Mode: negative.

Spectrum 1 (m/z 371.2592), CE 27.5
69.087:29 177.128:23 206.095:17 207.103:20 221.118:592[C13H17O3-] 222.122:40 235.134:11 268.132:13 313.182:13 371.259:999[precursor]
-> Ion formula probably C24H35O3-.
Candidates, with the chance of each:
antroquinonol, COC1=C(OC)C(O)C(CC=C(C)CCC=C(C)CCC=C(C)C)C(C)C1=O as [M-H-H2O]-, p=0.18
CC1=C(O)C(C)(C)C(=O)C2(C1=O)C(C(C)C)CCC21CCC2CC1C2(C)C as [M-H]- (in silico), p=0.03
CCC1=CC(CC)C(C2=C(O)CC(CC3CCOCC3)CC2=O)C(CC)=C1 as [M-H]-, p=0.03
something else, p=0.76

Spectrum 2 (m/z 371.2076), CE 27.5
59.014:706[C2H3O2-] 71.014:999[C3H3O2-] 73.030:291[C3H5O2-] 83.014:154[C4H3O2-] 85.030:478[C4H5O2-] 89.024:305[C3H5O3-] 101.024:808[C4H5O3-] 113.025:430[C5H5O3-] 161.046:408[C6H9O5-] 371.208:344[precursor]
-> C19H31O7-; most likely C19H32O7 as [M-H]-. No structure assigned.

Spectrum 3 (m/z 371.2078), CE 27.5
59.014:216[C2H3O2-] 111.081:169[C7H11O-] 125.097:313[C8H13O-] 135.046:132[C8H7O2-] 145.087:233[C7H13O3-] 181.124:299[C11H17O2-] 207.103:488[C12H15O3-] 225.113:515[C12H17O4-] 353.197:684[C19H29O6- (H2O lost)] 371.207:999[precursor]
-> C19H31O7-; most likely C19H32O7 as [M-H]-. No structure assigned.

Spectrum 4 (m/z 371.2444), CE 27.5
97.066:17[C6H9O-] 108.022:21[C6H4O2-•] 125.097:37[C8H13O-] 139.113:17[C9H15O-] 171.103:75[C9H15O3-] 185.118:55[C10H17O3-] 215.035:29 243.159:18 341.234:62[C19H33O5- (CH2O lost)] 371.244:999[precursor]
-> Composition C20H35O6-; not identified further.

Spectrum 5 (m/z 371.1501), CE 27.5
59.014:43[C2H3O2-] 69.077:50 111.045:41[C6H7O2-] 138.033:53 165.019:70[C8H5O4-] 166.027:276[C8H6O4-•] 207.066:64[C11H11O4-] 208.074:650[C11H12O4-•] 209.082:219[C11H13O4-] 371.150:999[precursor]
-> Composition C21H23O6-; not identified further.

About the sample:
Organism listed for the study: Callistemon rigidus
Acquired on: Q Exactive
Dataset: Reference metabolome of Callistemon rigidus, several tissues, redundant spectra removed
